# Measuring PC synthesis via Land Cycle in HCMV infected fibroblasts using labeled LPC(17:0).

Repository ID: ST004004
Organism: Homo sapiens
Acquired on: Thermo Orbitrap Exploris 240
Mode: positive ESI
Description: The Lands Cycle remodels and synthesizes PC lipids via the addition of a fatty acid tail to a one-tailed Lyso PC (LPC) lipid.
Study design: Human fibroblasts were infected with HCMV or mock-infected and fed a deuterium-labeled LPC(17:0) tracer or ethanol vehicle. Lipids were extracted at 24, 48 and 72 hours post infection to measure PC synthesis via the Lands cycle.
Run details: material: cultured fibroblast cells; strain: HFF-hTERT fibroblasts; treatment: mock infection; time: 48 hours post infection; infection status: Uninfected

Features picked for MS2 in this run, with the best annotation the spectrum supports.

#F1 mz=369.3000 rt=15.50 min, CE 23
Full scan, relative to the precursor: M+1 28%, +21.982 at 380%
very strong (> 60 %): 369.2998 [precursor]
medium (5–25 %): 127.1117 [C8H15O+] 57.0699 [C4H9+] 81.0699 [C6H9+]
weak (≤ 5 %): 109.1012 [C8H13+] 99.0804 [C6H11O+] 145.1222 [C8H17O2+] 67.0542 [C5H7+] 167.0551 327.0774 71.0856 225.1843 79.0541 90.9674 124.1337 195.8311
-> Composition C22H41O4+; not identified further. Likely class: Fatty Acyls.

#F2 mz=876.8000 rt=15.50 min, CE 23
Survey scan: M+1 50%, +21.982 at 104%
very strong (> 60 %): 577.5177 [C37H69O4+] 603.5331 [C39H71O4+]
medium (5–25 %): 575.5040 [C37H67O4+] 579.5311 578.5218 837.1634 335.8954 648.9008 613.5507 239.8267 475.4984 125.1084 318.8159
-> Level 3: TG 52:2 | C55H102O6 | [M+NH4]+.

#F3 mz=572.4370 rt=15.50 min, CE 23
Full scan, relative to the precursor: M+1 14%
very strong (> 60 %): 133.0860 [C6H13O3+] 89.0598 [C4H9O2+] 555.4099 [C28H59O10+ (loss of NH3)]
strong (25–60 %): 177.1124 [C8H17O4+] 145.0704 64.9439 229.2154 [C14H29O2+] 572.4356 [precursor] 85.1014 [C6H13+] 293.1289 192.8328 291.2653 420.1072 549.4383 223.2512
-> C28H62NO10+; most likely C28H58O10 as [M+NH4]+. No structure assigned. Likely class: Organooxygen compounds.
Candidates for C28H58O10 [M+NH4]+, with the chance of each: CCCCCCCCCCOCCOCCOCCOCCOCCOCCOCCOCCOCCO 55% | CC(C)CCCCCCCOCCOCCOCCOCCOCCOCCOCCOCCOCCO 4% | none of these 41%

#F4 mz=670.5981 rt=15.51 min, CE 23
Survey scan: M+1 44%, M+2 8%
very strong (> 60 %): 102.1277
strong (25–60 %): 509.4571 [C32H61O4+ (loss of C8H19NO2)] 481.4246 [C30H57O4+ (loss of C10H23NO2)] 453.3947 [C28H53O4+]
medium (5–25 %): 369.3006 [C22H41O4+] 415.1497 425.3629 [C26H49O4+] 281.8540 270.3093 148.0123 164.8666 249.9045 152.0599
-> Composition C40H80NO6+; not identified further. Likely class: Glycerolipids.

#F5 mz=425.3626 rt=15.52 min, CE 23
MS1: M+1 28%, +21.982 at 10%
very strong (> 60 %): 425.3625 [precursor]
medium (5–25 %): 155.1430 [C10H19O+] 81.0698 [C6H9+] 127.1119 [C8H15O+]
weak (≤ 5 %): 95.0854 [C7H11+] 57.0699 [C4H9+] 183.1749 [C12H23O+] 71.0854 [C5H11+] 202.0890 85.1014 [C6H13+] 109.1012 [C8H13+] 137.1324 [C10H17+] 83.0855 [C6H11+] 365.0823 167.0275
-> Composition C26H49O4+; not identified further. May be an in-source fragment.

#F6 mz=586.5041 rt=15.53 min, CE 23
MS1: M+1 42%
very strong (> 60 %): 397.3312 [C24H45O4+ (loss of C10H23NO2)] 425.3627 [C26H49O4+ (loss of C8H19NO2)]
strong (25–60 %): 89.0597
medium (5–25 %): 133.0859 569.4279 369.2985 177.1124 243.2322 [C15H31O2+] 154.1671 537.6629 178.2097 126.0332 149.1781 244.8061 62.0285 438.0842 108.0900 126.0263
-> Best ion formula, uncertain: C34H68NO6+.

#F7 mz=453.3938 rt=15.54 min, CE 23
very strong (> 60 %): 453.3934 [precursor]
medium (5–25 %): 81.0698 [C6H9+]
weak (≤ 5 %): 183.1749 [C12H23O+] 57.0698 [C4H9+] 95.0854 [C7H11+] 127.1115 [C8H15O+] 267.8838 309.2778 [C20H37O2+ (loss of C8H16O2)] 154.8692 309.0577 350.9913
-> Composition C28H53O4+; not identified further.

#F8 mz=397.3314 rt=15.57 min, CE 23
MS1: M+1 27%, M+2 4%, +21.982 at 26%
very strong (> 60 %): 397.3314 [precursor]
medium (5–25 %): 127.1117 [C8H15O+] 155.1431 [C10H19O+] 81.0699 [C6H9+] 57.0699 [C4H9+]
weak (≤ 5 %): 95.0855 [C7H11+] 99.0804 [C6H11O+] 109.1011 [C8H13+] 71.0855 [C5H11+] 137.1326 [C10H17+] 85.1012 [C6H13+] 225.1848 [C14H25O2+ (loss of C10H20O2)] 67.0541 [C5H7+] 134.1171 175.9772 386.0211 86.0977 141.9226
-> Composition C24H45O4+; not identified further. Likely class: Fatty Acyls.

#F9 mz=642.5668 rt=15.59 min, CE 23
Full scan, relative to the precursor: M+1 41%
very strong (> 60 %): 453.3931 [C28H53O4+ (loss of C10H23NO2)] 481.4244 [C30H57O4+ (loss of C8H19NO2)] 102.1277
strong (25–60 %): 425.3626 [C26H49O4+] 397.3313 [C24H45O4+] 191.1064 [C12H15O2+]
medium (5–25 %): 135.0802 [C9H11O+] 325.1824 485.8048 233.1722
-> Composition C38H76NO6+; not identified further. Likely class: Glycerolipids.

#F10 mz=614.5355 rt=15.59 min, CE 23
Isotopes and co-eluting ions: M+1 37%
very strong (> 60 %): 425.3627 [C26H49O4+ (loss of C10H23NO2)] 453.3929 [C28H53O4+ (loss of C8H19NO2)]
strong (25–60 %): 397.3317 [C24H45O4+]
medium (5–25 %): 369.3009 415.2517 562.5121 418.9638 102.1274 491.2108 357.0605 182.0705
-> C36H72NO6+; most likely C36H68O6 as [M+NH4]+. No structure assigned. Likely class: Glycerolipids.

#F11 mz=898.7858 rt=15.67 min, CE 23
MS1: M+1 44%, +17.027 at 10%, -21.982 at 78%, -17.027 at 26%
very strong (> 60 %): 601.5176 [C39H69O4+] 599.5023 [C39H67O4+]
medium (5–25 %): 603.5327 [C39H71O4+] 600.5046 99.1307
weak (≤ 5 %): 518.8201 570.7261 177.7842 247.9589 97.0480 185.0251 452.6518 157.0564 95.0859 [C7H11+]
-> [M+NH4]+ of TG 54:5, C57H100O6 (rule-based lipid annotation). Only the total of carbons and double bonds is known.

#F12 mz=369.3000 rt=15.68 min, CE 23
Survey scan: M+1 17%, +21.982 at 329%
very strong (> 60 %): 369.2998 [precursor]
medium (5–25 %): 127.1117 [C8H15O+] 57.0699 [C4H9+] 81.0698 [C6H9+]
weak (≤ 5 %): 109.1011 [C8H13+] 99.0804 [C6H11O+] 225.1849 [C14H25O2+ (loss of C8H16O2)] 71.0856 [C5H11+] 67.0541 [C5H7+] 155.1429 [C10H19O+] 85.9606 94.9995 297.9708 208.9891
-> Composition C22H41O4+; not identified further. Likely class: Fatty Acyls.
